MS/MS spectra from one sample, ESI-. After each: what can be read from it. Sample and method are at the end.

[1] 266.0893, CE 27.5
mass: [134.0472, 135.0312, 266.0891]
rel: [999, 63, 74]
label: ["C5H4N5-", "C5H3N4O-", "C10H12N5O4- precursor"]
What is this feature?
Likely formula C10H13N5O4 ([M-H]-, ion C10H12N5O4-).
Chance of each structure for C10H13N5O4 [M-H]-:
Adenosine, Nc1ncnc2c1ncn2C1OC(CO)C(O)C1O, p=0.37
2-(hydroxymethyl)-5-(2-imino-1H-purin-9-yl)oxolane-3,4-diol, N=c1nc2c(c[nH]1)ncn2C1OC(CO)C(O)C1O, p=0.10
Nc1nncc2c1ncn2C1OC(CO)C(O)C1O, p=0.06
not listed, p=0.47

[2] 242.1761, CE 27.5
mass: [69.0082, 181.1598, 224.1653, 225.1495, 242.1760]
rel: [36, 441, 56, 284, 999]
label: [null, "C12H21O- (loss of CH3NO2)", "C13H22NO2- (loss of H2O)", "C13H21O3- (loss of NH3)", "C13H24NO3- precursor"]
Annotation?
Likely formula C13H25NO3 ([M-H]-, ion C13H24NO3-). Class: Fatty Acyls.
Chance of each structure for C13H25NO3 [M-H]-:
13-amino-13-oxotridecanoic acid, NC(=O)CCCCCCCCCCCC(=O)O (in silico), p=0.17
not listed, p=0.83

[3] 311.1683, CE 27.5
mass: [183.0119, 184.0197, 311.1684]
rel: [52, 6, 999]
label: ["C8H7O3S-", "C8H8O3S-•", "C17H27O3S- precursor"]
What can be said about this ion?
Likely formula C17H28O3S ([M-H]-, ion C17H27O3S-). Class: Benzene and substituted derivatives.
Chance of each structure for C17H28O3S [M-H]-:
4-undecan-3-ylbenzenesulfonic acid, CCCCCCCCC(CC)c1ccc(S(=O)(=O)O)cc1, p=0.13
4-undecan-6-ylbenzenesulfonic acid, CCCCCC(CCCCC)c1ccc(S(=O)(=O)O)cc1, p=0.11
C11-LAS, CCCCCCC(CCCC)c1ccc(S(=O)(=O)O)cc1, p=0.07
4-undecan-2-ylbenzenesulfonic acid, CCCCCCCCCC(C)c1ccc(S(=O)(=O)O)cc1, p=0.07
not listed, p=0.62

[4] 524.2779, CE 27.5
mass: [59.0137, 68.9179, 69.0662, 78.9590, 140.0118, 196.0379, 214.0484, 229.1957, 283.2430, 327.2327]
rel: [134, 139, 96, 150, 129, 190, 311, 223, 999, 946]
label: ["C2H3O2-", null, null, "O3P-", "C2H7NO4P-", "C5H11NO5P-", "C5H13NO6P-", "C17H25-", "C21H31-", "C22H31O2-"]
Annotation?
Fragments are those of a lysophosphatidylethanolamine. Mass fits LPE 22:6, C27H44NO7P, as [M-H]-.

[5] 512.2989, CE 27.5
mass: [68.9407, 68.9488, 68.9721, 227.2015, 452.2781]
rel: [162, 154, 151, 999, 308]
label: [null, null, null, "C14H27O2-", "C21H43NO7P- (loss of C2H4O2)"]
What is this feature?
Fragments are those of a lysophosphatidylcholine. Mass fits LPC 14:0, C22H46NO7P, as [M+HCOO]-.

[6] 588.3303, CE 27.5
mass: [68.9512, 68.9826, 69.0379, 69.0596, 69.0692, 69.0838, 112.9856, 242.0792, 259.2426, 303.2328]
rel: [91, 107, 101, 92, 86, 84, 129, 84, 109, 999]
label: [null, null, null, null, null, null, null, "C7H17NO6P-", "C19H31-", "C20H31O2-"]
Annotation?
lysophosphatidylcholine; LPC 20:4; C28H50NO7P; [M+HCOO]-. The chain is known only by its carbons and double bonds.

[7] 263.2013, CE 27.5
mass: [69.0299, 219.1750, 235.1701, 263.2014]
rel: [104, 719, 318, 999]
label: [null, "C15H23O- (loss of C2H4O)", "C15H23O2- (loss of C2H4)", "C17H27O2- precursor"]
Which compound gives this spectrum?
Likely formula C17H28O2 ([M-H]-, ion C17H27O2-).

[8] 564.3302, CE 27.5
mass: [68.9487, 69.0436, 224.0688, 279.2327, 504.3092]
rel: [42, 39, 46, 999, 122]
label: [null, null, "C7H15NO5P-", "C18H31O2-", "C25H47NO7P- (loss of C2H4O2)"]
What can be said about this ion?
lysophosphatidylcholine; LPC 18:2; C26H50NO7P; [M+HCOO]-.

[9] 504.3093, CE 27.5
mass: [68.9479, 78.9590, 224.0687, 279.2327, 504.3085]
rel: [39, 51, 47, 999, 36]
label: [null, "O3P-", "C7H15NO5P-", "C18H31O2-", "C25H47NO7P- precursor"]
Annotation?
Likely formula C25H48NO7P ([M-H]-, ion C25H47NO7P-).
Chance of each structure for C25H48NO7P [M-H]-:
CCCCCC=CCC=CCCCCCCCC(=O)OCC(O)COP(=O)(O)OCCN(C)C (in silico), p=0.13
CCCCCC=CCC=CCCCCCCCC(=O)OC(CO)COP(=O)(O)OCCN(C)C, p=0.13
not listed, p=0.74

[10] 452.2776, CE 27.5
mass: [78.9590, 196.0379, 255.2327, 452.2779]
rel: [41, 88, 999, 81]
label: ["O3P-", "C5H11NO5P-", "C16H31O2-", "C21H43NO7P- precursor"]
Identity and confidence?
Lipid: LPE 16:0 (C21H44NO7P, [M-H]-). The spectrum gives chain length, not branching or attachment site.

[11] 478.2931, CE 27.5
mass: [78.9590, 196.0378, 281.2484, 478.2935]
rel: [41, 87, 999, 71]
label: ["O3P-", "C5H11NO5P-", "C18H33O2-", "C23H45NO7P- precursor"]
What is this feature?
LPE 18:1, C23H46NO7P, [M-H]-; lysophosphatidylethanolamine by its class-specific fragments.

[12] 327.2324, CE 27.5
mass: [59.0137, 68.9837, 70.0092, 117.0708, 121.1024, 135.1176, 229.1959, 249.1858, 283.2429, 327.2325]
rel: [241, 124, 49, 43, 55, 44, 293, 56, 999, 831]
label: ["C2H3O2-", null, null, "C9H9-", "C9H13-", "C10H15-", "C17H25- (loss of C5H6O2)", "C16H25O2- (loss of C6H6)", "C21H31- (loss of CO2)", "C22H31O2- precursor"]
Annotation?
Lipid FA 22:6 (C22H32O2, [M-H]-); chains and positions are not fixed.
